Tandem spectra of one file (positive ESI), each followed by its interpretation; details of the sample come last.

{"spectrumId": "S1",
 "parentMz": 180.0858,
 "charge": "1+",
 "peak_list": {"89.0600": [100, "C4H9O2+ loss of C2H5NO3"], "85.0287": [73, "C4H5O2+ loss of C2H9NO3"], "107.0702": [46, "C4H11O3+ loss of C2H3NO2"], "152.0701": 36, "127.0387": [35, "C6H7O3+ loss of 2 H2O + NH3"], "105.0333": 30, "69.0340": [28, "C4H5O+ loss of C2H9NO4"], "163.1325": 26, "57.0705": [21, "C4H9+ loss of C2H5NO5"], "55.0549": [16, "C4H7+ loss of C2H7NO5"], "145.0493": [12, "C6H9O4+ loss of H2O + NH3"], "97.0285": [12, "C5H5O2+ loss of CH9NO3"], "124.0757": 11, "111.9685": 10, "99.0443": [10, "C5H7O2+ loss of CH7NO3"], "117.0546": [10, "C5H9O3+ loss of CH5NO2"], "83.0859": 9, "59.0498": [9, "C3H7O+ loss of C3H7NO4"]}}
Call: Likely formula C6H10O5 ([M+NH4]+, ion C6H14NO5+). Estimated probability 0.94. RT = 3.2 min.
Structure candidates for C6H10O5 [M+NH4]+, most likely first: 1,6-anhydro-b-glucose, OC1C2COC(O2)C(O)C1O: 49%; 3,6-anhydro-galactose, OC1OC2COC(C1O)C2O: 8%; 1,5-Anhydro-fructose, O=C1COC(CO)C(O)C1O: 4%; not listed: 39%

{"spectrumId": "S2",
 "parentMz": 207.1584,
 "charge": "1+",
 "peak_list": {"73.0653": [100, "C4H9O+ loss of C6H14O3"], "59.0498": [22, "C3H7O+ loss of C7H16O3"], "179.0002": 13, "189.1632": 7, "84.9601": 7, "170.9135": 7, "116.9634": 7, "90.9481": 6, "160.9905": 6, "87.0446": [5, "C4H7O2+ loss of C6H16O2"], "163.0057": 4}}
Call: Likely formula C10H22O4 ([M+H]+, ion C10H23O4+). Class: Organooxygen compounds. Estimated probability 0.94. RT = 3.4 min.
Structure candidates for C10H22O4 [M+H]+, most likely first: COCC(C)OCC(C)OCC(C)O: 42%; 2-[2-(2-methoxypropoxy)propoxy]propan-1-ol, COC(C)COC(C)COC(C)CO: 8%; 1-[2-(2-methoxypropoxy)propoxy]propan-2-ol, COC(C)COC(C)COCC(C)O: 4%; 1-[2-(1-methoxypropan-2-yloxy)propoxy]propan-2-ol, COCC(C)OC(C)COCC(C)O: 3%; 1-[1-(2-methoxypropoxy)propan-2-yloxy]propan-2-ol, COC(C)COCC(C)OCC(C)O: 3%; not listed: 40%

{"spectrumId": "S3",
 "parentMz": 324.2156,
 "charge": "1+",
 "peak_list": {"149.0229": [100, "C8H5O3+ loss of C10H25NO"], "97.0285": [47, "C5H5O2+"], "110.0714": 39, "156.0768": 13, "162.0213": 6, "116.0705": 6, "312.2494": 6, "136.9555": 6, "57.0706": [5, "C4H9+"], "65.9722": 5, "52.0658": 5}}
Call: The ion is C18H30NO4+. Class: Benzene and substituted derivatives. Estimated probability 0.92. RT = 3.5 min.
Structure candidates for C18H26O4 [M+NH4]+, most likely first: Dipentyl phthalate, CCCCCOC(=O)c1ccccc1C(=O)OCCCCC: 30%; Decyl hydrogen phthalate, CCCCCCCCCCOC(=O)c1ccccc1C(=O)O: 7%; Monoisodecyl phthalate, CC(C)CCCCCCCOC(=O)c1ccccc1C(=O)O: 5%; 4-decoxycarbonylbenzoic acid, CCCCCCCCCCOC(=O)c1ccc(C(=O)O)cc1 (in silico): 3%; not listed: 55%

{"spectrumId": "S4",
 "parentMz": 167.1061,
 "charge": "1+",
 "peak_list": {"69.0340": [100, "C4H5O+ loss of C6H10O"], "99.0442": [73, "C5H7O2+ loss of C5H8"], "107.0856": [67, "C8H11+ loss of C2H4O2"], "117.0545": 59, "135.0649": 56, "57.0341": [44, "C3H5O+ loss of C7H10O"], "93.0701": [42, "C7H9+ loss of C3H6O2"], "123.1165": [32, "C9H15+ loss of CO2"], "133.1007": 28, "81.0702": [25, "C6H9+ loss of C4H6O2"], "109.1012": [24, "C8H13+ loss of C2H2O2"], "95.0857": [22, "C7H11+ loss of C3H4O2"], "151.1113": 21, "71.0497": [20, "C4H7O+ loss of C6H8O"], "109.0649": [17, "C7H9O+ loss of C3H6O"], "123.0804": [13, "C8H11O+ loss of C2H4O"], "153.0754": 12, "71.0134": [11, "C3H3O2+ loss of C7H12"]}}
Call: The ion is C10H15O2+. Estimated probability 0.98. RT = 3.8 min

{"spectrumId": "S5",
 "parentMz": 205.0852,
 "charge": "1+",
 "peak_list": {"149.0230": [100, "C8H5O3+ loss of C4H8"], "87.0443": [18, "C4H7O2+ loss of C8H6O"], "85.0288": [10, "C4H5O2+ loss of C8H8O"], "116.9634": 9, "118.9790": 9, "163.9401": 9, "57.0705": [9, "C4H9+ loss of C8H4O3"], "177.0548": [7, "C10H9O3+ loss of C2H4"], "188.0703": 7, "150.0266": 6, "132.9583": 6, "141.0179": 6, "205.0846": [4, "C12H13O3+ (precursor)"]}}
Call: The ion is C12H13O3+. Estimated probability 0.99. RT = 3.9 min

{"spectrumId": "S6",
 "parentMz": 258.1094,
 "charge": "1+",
 "peak_list": {"104.1070": [100, "C5H14NO+ loss of C3H7O5P"], "131.0489": 11, "258.1098": [11, "C8H21NO6P+ (precursor)"], "189.0067": 11, "207.0170": 4, "125.0000": [4, "C2H6O4P+ loss of C6H15NO2"], "103.0070": 4}}
Call: The ion is C8H21NO6P+. Class: Glycerophospholipids. Estimated probability 0.99. RT = 3.9 min

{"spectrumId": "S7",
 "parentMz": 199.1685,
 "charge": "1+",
 "peak_list": {"69.0704": [100, "C5H9+ loss of C7H14O2"], "111.1169": [47, "C8H15+ loss of C4H8O2"], "74.0969": 16, "83.0859": [8, "C6H11+ loss of C6H12O2"], "55.0549": [7, "C4H7+ loss of C8H16O2"], "107.0494": 5, "69.0339": [5, "C4H5O+ loss of C8H18O"], "81.0703": [5, "C6H9+ loss of C6H14O2"], "67.0548": [5, "C5H7+ loss of C7H16O2"], "93.0700": [5, "C7H9+ loss of C5H14O2"], "163.1481": [4, "C12H19+ loss of 2 H2O"], "100.0761": 4, "96.9611": 4}}
Call: The ion is C12H23O2+. Estimated probability 1.00. RT = 3.9 min

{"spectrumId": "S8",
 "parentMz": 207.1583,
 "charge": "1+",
 "peak_list": {"73.0653": [100, "C4H9O+ loss of C6H14O3"], "59.0497": [17, "C3H7O+ loss of C7H16O3"], "184.9693": 14, "179.0000": 12, "90.9480": 11, "84.9600": 11, "116.9634": 10, "189.1630": 5}}
Call: Likely formula C10H22O4 ([M+H]+, ion C10H23O4+). Class: Organooxygen compounds. Estimated probability 0.97. RT = 4.2 min.
Structure candidates for C10H22O4 [M+H]+, most likely first: COCC(C)OCC(C)OCC(C)O: 18%; 2-[2-(2-methoxypropoxy)propoxy]propan-1-ol, COC(C)COC(C)COC(C)CO: 4%; 1-[2-(2-methoxypropoxy)propoxy]propan-2-ol, COC(C)COC(C)COCC(C)O: 3%; not listed: 75%

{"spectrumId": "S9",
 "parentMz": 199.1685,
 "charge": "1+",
 "peak_list": {"69.0703": [100, "C5H9+ loss of C7H14O2"], "111.1167": [47, "C8H15+ loss of C4H8O2"], "74.0968": 15, "55.0549": [8, "C4H7+ loss of C8H16O2"], "83.0858": [5, "C6H11+ loss of C6H12O2"], "70.0736": 5, "107.0491": 5, "67.0547": [4, "C5H7+ loss of C7H16O2"], "163.1479": [4, "C12H19+ loss of 2 H2O"]}}
Call: The ion is C12H23O2+. Estimated probability 1.00. RT = 4.3 min

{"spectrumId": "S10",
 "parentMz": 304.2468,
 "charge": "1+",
 "peak_list": {"111.1168": [100, "C8H15+ loss of C8H19NO4"], "69.0703": [83, "C5H9+"], "137.0594": [14, "C8H9O2+ loss of C8H25NO2"], "112.1203": 4}}
Call: The ion is C16H34NO4+. Class: Carboxylic acids and derivatives. Estimated probability 1.00. RT = 5.5 min

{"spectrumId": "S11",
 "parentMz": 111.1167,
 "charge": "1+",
 "peak_list": {"69.0704": [100, "C5H9+ loss of C3H6"], "56.9653": 28, "55.0549": [24, "C4H7+ loss of C4H8"], "79.0182": 21, "93.0703": 20, "83.0493": 16, "91.0545": 13, "88.0044": 12, "88.0235": 8, "67.0547": [8, "C5H7+ loss of C3H8"], "95.0495": 6, "55.0186": 5, "83.0606": 4}}
Call: The ion is C8H15+. Estimated probability 1.00. RT = 5.8 min

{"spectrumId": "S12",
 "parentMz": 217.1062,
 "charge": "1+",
 "peak_list": {"69.0704": [100, "C5H9+ loss of C5H8O5"], "111.1167": [66, "C8H15+ loss of C2H2O5"], "173.0804": [56, "C8H13O4+ loss of C2H4O"], "155.0697": [55, "C8H11O3+ loss of C2H6O2"], "217.1054": [53, "C10H17O5+ (precursor)"], "111.0441": [31, "C6H7O2+ loss of C4H10O3"], "89.0599": [20, "C4H9O2+ loss of C6H8O3"], "176.9843": 11, "83.0494": [11, "C5H7O+ loss of C5H10O4"], "129.0699": 9, "55.0548": [5, "C4H7+ loss of C6H10O5"], "57.0705": [5, "C4H9+ loss of C6H8O5"], "129.1272": [4, "C8H17O+ loss of C2O4"], "71.0861": [4, "C5H11+ loss of C5H6O5"], "101.0599": [4, "C5H9O2+ loss of C5H8O3"], "129.0545": [4, "C6H9O3+ loss of C4H8O2"]}}
Call: Likely formula C10H16O5 ([M+H]+, ion C10H17O5+). Estimated probability 0.88. RT = 5.9 min.
Structure candidates, most likely first: Lactone G (AA-DEG), O=C1CCCCC(=O)OCCOCCO1 as [M+H]+: 30%; bis(2-hydroxyethyl) hexanedioate, O=C(CCCCC(=O)OCCO)OCCO as [M+H-H2O]+: 10%; 6-[2-(2-hydroxyethoxy)ethoxy]-6-oxohexanoic acid, O=C(O)CCCCC(=O)OCCOCCO as [M+H-H2O]+: 3%; not listed: 57%

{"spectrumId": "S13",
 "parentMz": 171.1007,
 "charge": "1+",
 "peak_list": {"111.0804": [100, "C7H11O+ loss of C2H4O2"], "69.0704": [71, "C5H9+ loss of C4H6O3"], "171.1001": [53, "C9H15O3+ (precursor)"], "107.0854": [53, "C8H11+ loss of CH2O2 + H2O"], "69.0340": [49, "C4H5O+ loss of C5H10O2"], "153.0906": [42, "C9H13O2+ loss of H2O"], "99.0441": [40, "C5H7O2+ loss of C4H8O"], "83.0859": [37, "C6H11+ loss of C3H4O3"], "93.0700": [35, "C7H9+ loss of C2H6O3"], "125.0956": [34, "C8H13O+ loss of CH2O2"], "153.1270": 34, "135.1165": 27, "117.0544": [24, "C5H9O3+ loss of C4H6"], "81.0703": [24, "C6H9+ loss of C3H6O3"], "95.0858": [22, "C7H11+ loss of C2H4O3"], "97.0651": [20, "C6H9O+ loss of C3H6O2"], "111.0442": [20, "C6H7O2+ loss of C3H8O"], "57.0341": [20, "C3H5O+ loss of C6H10O2"]}}
Call: Likely formula C9H14O3 ([M+H]+, ion C9H15O3+). Estimated probability 0.92. RT = 6.0 min.
Structure candidates for C9H14O3 [M+H]+, most likely first: 4-hydroxybut-2-enyl 2-methylbut-2-enoate, CC=C(C)C(=O)OCC=CCO: 18%; [(Z)-hex-2-enyl] 2-oxopropanoate, CCCC=CCOC(=O)C(C)=O: 4%; not listed: 78%

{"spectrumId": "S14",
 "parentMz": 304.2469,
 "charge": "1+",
 "peak_list": {"111.1169": [100, "C8H15+ loss of C8H19NO4"], "69.0704": [94, "C5H9+"], "137.0595": [26, "C8H9O2+ loss of C8H25NO2"], "138.0626": 13, "113.0598": [4, "C6H9O2+ loss of C10H25NO2"]}}
Call: The ion is C16H34NO4+. Class: Carboxylic acids and derivatives. Estimated probability 1.00. RT = 6.0 min

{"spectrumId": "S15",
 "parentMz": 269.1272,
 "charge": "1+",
 "peak_list": {"251.1164": [100, "C16H15N2O+ loss of H2O"], "269.1275": [57, "C16H17N2O2+ (precursor)"], "236.0943": [27, "C15H12N2O+•"], "196.0996": [22, "C13H12N2+•"], "238.0860": [20, "C15H12NO2+ loss of CH5N"], "223.1225": [19, "C15H15N2+ loss of CH2O2"], "149.0228": 18, "210.0907": [17, "C14H12NO+ loss of C2H5NO"], "183.0918": [11, "C12H11N2+ loss of C4H6O2"], "195.1010": 11, "130.0648": [8, "C9H8N+ loss of C7H9NO2"], "252.1196": 7, "194.0964": [7, "C14H12N+ loss of C2H5NO2"], "59.0497": [6, "C3H7O+"], "113.9371": 5, "136.0613": 5, "148.8231": 5, "69.0704": [5, "C5H9+"]}}
Call: Likely formula C16H16N2O2 ([M+H]+, ion C16H17N2O2+). Estimated probability 0.85. RT = 6.2 min.
Structure candidates for C16H16N2O2 [M+H]+, most likely first: Rugulovasine B, CNC1Cc2c[nH]c3cccc(c23)C12C=C(C)C(=O)O2: 14%; CC1=CC2(O)c3cccc4[nH]cc(c34)CC2N(C)C1=O: 14%; CN1CC(C(=O)O)=CC2c3cccc4[nH]cc(c34)CC21: 3%; not listed: 69%

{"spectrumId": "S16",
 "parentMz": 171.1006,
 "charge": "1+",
 "peak_list": {"111.0804": [100, "C7H11O+ loss of C2H4O2"], "69.0704": [71, "C5H9+ loss of C4H6O3"], "107.0857": [51, "C8H11+ loss of CH2O2 + H2O"], "153.0904": [47, "C9H13O2+ loss of H2O"], "171.1000": [45, "C9H15O3+ (precursor)"], "125.0958": [38, "C8H13O+ loss of CH2O2"], "69.0340": [34, "C4H5O+ loss of C5H10O2"], "93.0700": [33, "C7H9+ loss of C2H6O3"], "99.0443": [30, "C5H7O2+ loss of C4H8O"], "83.0860": [30, "C6H11+ loss of C3H4O3"], "153.1273": 30, "95.0857": [28, "C7H11+ loss of C2H4O3"], "109.1012": [26, "C8H13+ loss of CH2O3"], "135.1167": 21, "57.0341": [18, "C3H5O+ loss of C6H10O2"], "81.0704": [18, "C6H9+ loss of C3H6O3"], "97.0651": [16, "C6H9O+ loss of C3H6O2"], "111.0441": [15, "C6H7O2+ loss of C3H8O"]}}
Call: Level 3: related to the [M+H]+ ion of 6-[(2Z)-pent-2-en-1-yl]oxan-2-one, CCC=CCC1CCCC(=O)O1, with +O -CH2 (+1.9793 Da). Formula C9H14O3, [M+H]+. The scaffold is a hypothesis. RT = 6.6 min

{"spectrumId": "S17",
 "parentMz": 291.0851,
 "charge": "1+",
 "peak_list": {"139.0385": [100, "C7H7O3+ loss of C8H8O3"], "123.0438": [50, "C7H7O2+ loss of C8H8O4"], "147.0437": [14, "C9H7O2+ loss of C6H8O4"], "165.0544": [14, "C9H9O3+ loss of C6H6O3"], "207.0648": [11, "C11H11O4+ loss of C4H4O2"], "140.0417": 4}}
Call: C15H14O6, seen as [M+H]+. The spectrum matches epicatechin, Oc1cc(O)c2c(c1)OC(c1ccc(O)c(O)c1)C(O)C2 (MSI level 2). The spectrum does not separate it from 3`,4,4`,5,7-Pentahydroxyflavan (Oc1cc(O)c2c(c1)OC(c1ccc(O)c(O)c1)CC2O). (Phenylpropanoids and polyketides > Flavonoids). RT = 6.7 min

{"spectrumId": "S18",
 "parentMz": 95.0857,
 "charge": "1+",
 "peak_list": {"95.0857": [100, "C7H11+ (precursor)"], "67.0547": [76, "C5H7+ loss of C2H4"], "65.0390": [10, "C5H5+ loss of C2H6"]}}
Call: The ion is C7H11+. Estimated probability 0.90. RT = 6.8 min

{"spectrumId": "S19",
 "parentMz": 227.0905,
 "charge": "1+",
 "peak_list": {"181.0490": [100, "C9H9O4+ loss of C2H6O"], "155.0697": [72, "C8H11O3+ loss of C3H4O2"], "209.0800": [59, "C11H13O4+ loss of H2O"], "140.0464": [46, "C7H8O3+•"], "149.0226": [41, "C8H5O3+ loss of C3H10O2"], "167.0696": [30, "C9H11O3+ loss of C2H4O2"], "73.0288": [22, "C3H5O2+ loss of C8H10O3"], "114.0913": 20, "227.0901": [19, "C11H15O5+ (precursor)"], "141.0909": [18, "C8H13O2+ loss of C3H2O3"], "209.0444": 17, "123.0440": [14, "C7H7O2+ loss of C4H8O3"], "167.1063": 13, "150.0270": 13, "123.0803": [12, "C8H11O+ loss of C3H4O4"], "139.0751": [12, "C8H11O2+ loss of C3H4O3"], "95.0856": [11, "C7H11+ loss of C4H4O5"], "149.0598": [11, "C9H9O2+ loss of C2H6O3"]}}
Call: Likely formula C11H14O5 ([M+H]+, ion C11H15O5+). Class: Organooxygen compounds. Estimated probability 0.94. RT = 7.1 min.
Structure candidates for C11H14O5 [M+H]+, most likely first: COc1cc(C(=O)CCO)cc(OC)c1O: 19%; not listed: 81%

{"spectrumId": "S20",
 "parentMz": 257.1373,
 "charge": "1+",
 "peak_list": {"137.0593": [100, "C8H9O2+ loss of C5H12O3"], "133.0643": [64, "C9H9O+ loss of C4H12O4"], "104.1070": 57, "165.0907": [38, "C10H13O2+ loss of C3H8O3"], "163.0754": [25, "C10H11O2+ loss of C3H10O3"], "105.0701": [12, "C8H9+ loss of C5H12O5"], "105.0335": [9, "C7H5O+ loss of C6H16O4"], "239.1556": 5, "138.0621": 5, "72.9214": 5, "70.0183": 5, "77.9778": 5, "148.0576": 5, "234.0022": 5, "117.0712": 4, "105.9385": 4, "78.9197": 4}}
Call: Likely formula C13H20O5 ([M+H]+, ion C13H21O5+). Estimated probability 0.93. RT = 7.2 min.
Structure candidates for C13H20O5 [M+H]+, most likely first: 2-[4-(3-Hydroxypropyl)-2-methoxyphenoxy]-1,3-propanediol, COc1cc(CCCO)ccc1OC(CO)CO: 13%; not listed: 87%

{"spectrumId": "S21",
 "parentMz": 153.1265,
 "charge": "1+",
 "peak_list": {"69.0340": [100, "C4H5O+ loss of C6H12"], "99.0442": 27, "57.0342": [25, "C3H5O+ loss of C7H12"], "73.0653": [11, "C4H9O+ loss of C6H8"], "71.0497": [10, "C4H7O+ loss of C6H10"], "117.0545": 10, "106.9922": 8, "73.0289": 8, "78.9975": 8, "71.0134": 7, "89.0600": 7, "153.1271": [7, "C10H17O+ (precursor)"], "111.0441": 6, "107.0856": [5, "C8H11+ loss of C2H6O"], "93.0702": [5, "C7H9+ loss of C3H8O"], "97.0079": 4}}
Call: The ion is C10H17O+. Estimated probability 1.00. RT = 7.2 min

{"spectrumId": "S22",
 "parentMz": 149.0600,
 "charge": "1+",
 "peak_list": {"149.0593": [100, "C9H9O2+ (precursor)"], "121.0283": [23, "C7H5O2+ loss of C2H4"], "73.0653": 21, "59.0498": 11, "121.0646": [6, "C8H9O+ loss of CO"], "93.0336": [3, "C6H5O+ loss of C3H4O"], "65.0391": [3, "C5H5+ loss of C4H4O2"], "87.0445": 3, "111.0439": [2, "C6H7O2+ loss of C3H2"], "103.0543": [2, "C8H7+ loss of CH2O2"], "131.0485": [2, "C9H7O+ loss of H2O"], "105.0335": [2, "C7H5O+ loss of C2H4O"], "132.0034": 1, "122.0190": 1, "130.9661": 1, "107.0491": [1, "C7H7O+ loss of C2H2O"], "93.0701": [1, "C7H9+ loss of C2O2"]}}
Call: The ion is C9H9O2+. Estimated probability 0.98. RT = 7.3 min

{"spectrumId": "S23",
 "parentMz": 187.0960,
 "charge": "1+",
 "peak_list": {"109.1011": [100, "C8H13+ loss of CH2O4"], "81.0702": [53, "C6H9+ loss of C3H6O4"], "107.0855": [47, "C8H11+ loss of CH4O4"], "123.0803": [45, "C8H11O+ loss of CH2O2 + H2O"], "123.1170": 41, "93.0700": [41, "C7H9+ loss of C2H6O4"], "95.0859": [33, "C7H11+ loss of C2H4O4"], "113.9638": 32, "133.1007": 32, "67.0548": [31, "C5H7+ loss of C4H8O4"], "125.0962": [30, "C8H13O+ loss of CH2O3"], "111.0443": [30, "C6H7O2+ loss of C3H8O2"], "119.9752": 28, "187.0955": [26, "C9H15O4+ (precursor)"], "109.0647": [23, "C7H9O+ loss of C2H6O3"], "84.9604": 18, "151.0755": [15, "C9H11O2+ loss of 2 H2O"], "83.0495": [14, "C5H7O+ loss of C4H8O3"]}}
Call: The ion is C9H15O4+. Estimated probability 0.99. RT = 7.4 min

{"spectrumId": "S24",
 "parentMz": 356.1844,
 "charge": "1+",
 "peak_list": {"294.1244": [100, "C19H18O3+•"], "310.1189": [42, "C19H18O4+•"], "325.1419": [26, "C20H21O4+ loss of CH5N"], "249.1848": 26, "234.1116": 23, "161.0954": 19, "295.1287": 14, "177.0910": 13, "114.0917": 5, "188.1070": 5, "70.0656": 4, "279.1014": [4, "C18H15O3+ loss of C3H11NO"]}}
Call: Level 3: C21H25NO4 | [M+H]+ | Glaucine or isomer | COc1cc2c(cc1OC)-c1c(OC)c(OC)cc3c1C(C2)N(C)CC3. Belongs to Alkaloids and derivatives / Aporphines. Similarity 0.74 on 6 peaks. RT = 7.4 min

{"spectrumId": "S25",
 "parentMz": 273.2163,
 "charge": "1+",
 "peak_list": {"86.0967": [100, "C5H12N+ loss of C9H17NO3"], "160.1327": [50, "C8H18NO2+ loss of C6H11NO"], "69.0704": [7, "C5H9+"]}}
Call: Likely formula C14H28N2O3 ([M+H]+, ion C14H29N2O3+). Class: Carboxylic acids and derivatives. Estimated probability 0.99. RT = 7.4 min

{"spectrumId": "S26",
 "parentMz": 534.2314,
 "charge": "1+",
 "peak_list": {"137.0593": [100, "C8H9O2+"], "271.0955": [50, "C16H15O4+"], "297.1108": [20, "C18H17O4+"], "285.1108": [12, "C17H17O4+"], "167.0693": [8, "C9H11O3+"], "149.0591": [8, "C9H9O2+"], "265.0835": 7, "147.0441": [7, "C9H7O2+"], "161.0594": [6, "C10H9O2+"], "315.1223": [6, "C18H19O5+"], "272.1002": 5, "273.1118": [4, "C16H17O4+"]}}
Call: Likely formula C27H32O10 ([M+NH4]+, ion C27H36NO10+). Class: Dibenzylbutane lignans. Estimated probability 0.98. RT = 7.5 min.
Structure candidates for C27H32O10 [M+NH4]+, most likely first: COc1cc(C(O)C(CO)Oc2ccc(C(O)C(CO)c3ccc(O)c(OC)c3)cc2OC)ccc1O: 44%; COc1cc(C(O)C(CO)Oc2ccc(C(O)C(CO)Oc3ccccc3OC)cc2OC)ccc1O: 6%; not listed: 50%

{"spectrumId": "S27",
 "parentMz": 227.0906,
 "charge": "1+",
 "peak_list": {"167.0699": [100, "C9H11O3+ loss of C2H4O2"], "114.0913": 66, "123.0806": [49, "C8H11O+ loss of C3H4O4"], "149.0589": [48, "C9H9O2+ loss of C2H6O3"], "209.0447": 47, "177.0543": [34, "C10H9O3+ loss of CH6O2"], "93.0701": [29, "C7H9+ loss of C4H6O5"], "121.0647": [29, "C8H9O+ loss of C3H6O4"], "87.0443": [27, "C4H7O2+ loss of C7H8O3"], "128.0340": 27, "163.9398": 26, "149.1324": 24, "209.0810": [24, "C11H13O4+ loss of H2O"], "227.0912": [22, "C11H15O5+ (precursor)"], "141.0915": [19, "C8H13O2+ loss of C3H2O3"], "151.1114": 13, "149.0954": [12, "C10H13O+ loss of CH2O4"], "121.1014": [12, "C9H13+ loss of C2H2O5"]}}
Call: Likely formula C11H14O5 ([M+H]+, ion C11H15O5+). Estimated probability 0.92. RT = 7.5 min

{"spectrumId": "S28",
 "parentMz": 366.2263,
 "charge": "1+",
 "peak_list": {"131.0852": [100, "C10H11+"], "133.0280": [90, "C8H5O2+"], "231.1371": [74, "C15H19O2+ loss of C5H13NO3"], "145.1005": [37, "C11H13+"], "161.0590": [37, "C10H9O2+"], "72.0812": [33, "C4H10N+"], "149.0592": [32, "C9H9O2+"], "213.1268": 25, "118.0862": [22, "C5H12NO2+"], "175.0747": [19, "C11H11O2+ loss of C9H21NO3"], "195.1161": [18, "C15H15+ loss of C5H17NO5"], "147.0434": [10, "C9H7O2+"], "117.0699": [10, "C9H9+"], "187.1473": [10, "C14H19+ loss of C6H13NO5"], "232.1404": 9, "203.1422": [9, "C14H19O+ loss of C6H13NO4"], "159.0793": [9, "C11H11O+"], "132.0885": 9}}
Call: Likely formula C20H31NO5 ([M+H]+, ion C20H32NO5+). Estimated probability 0.97. RT = 7.5 min

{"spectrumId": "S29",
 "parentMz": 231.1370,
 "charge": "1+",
 "peak_list": {"231.1373": [100, "C15H19O2+ (precursor)"], "131.0852": [64, "C10H11+ loss of C5H8O2"], "184.1320": 49, "133.0279": [41, "C8H5O2+ loss of C7H14"], "161.0592": [35, "C10H9O2+ loss of C5H10"], "213.1275": [32, "C15H17O+ loss of H2O"], "185.0601": 31, "145.1012": [27, "C11H13+ loss of C4H6O2"], "129.0546": 25, "185.1336": 14, "100.1123": 13, "111.0442": [12, "C6H7O2+ loss of C9H12"], "107.0855": [12, "C8H11+ loss of C7H8O2"], "133.1010": [10, "C10H13+ loss of C5H6O2"], "101.0601": [10, "C5H9O2+ loss of C10H10"], "157.0503": 10, "161.0959": [10, "C11H13O+ loss of C4H6O"], "95.0858": [9, "C7H11+ loss of C8H8O2"]}}
Call: The ion is C15H19O2+. Estimated probability 0.99. RT = 7.6 min

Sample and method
Listed for the study as a whole: Bacteria, Fungi
MS platform: Q Exactive Plus
Sample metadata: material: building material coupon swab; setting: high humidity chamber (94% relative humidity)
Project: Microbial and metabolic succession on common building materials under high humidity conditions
Keywords: metabolomics, built environment
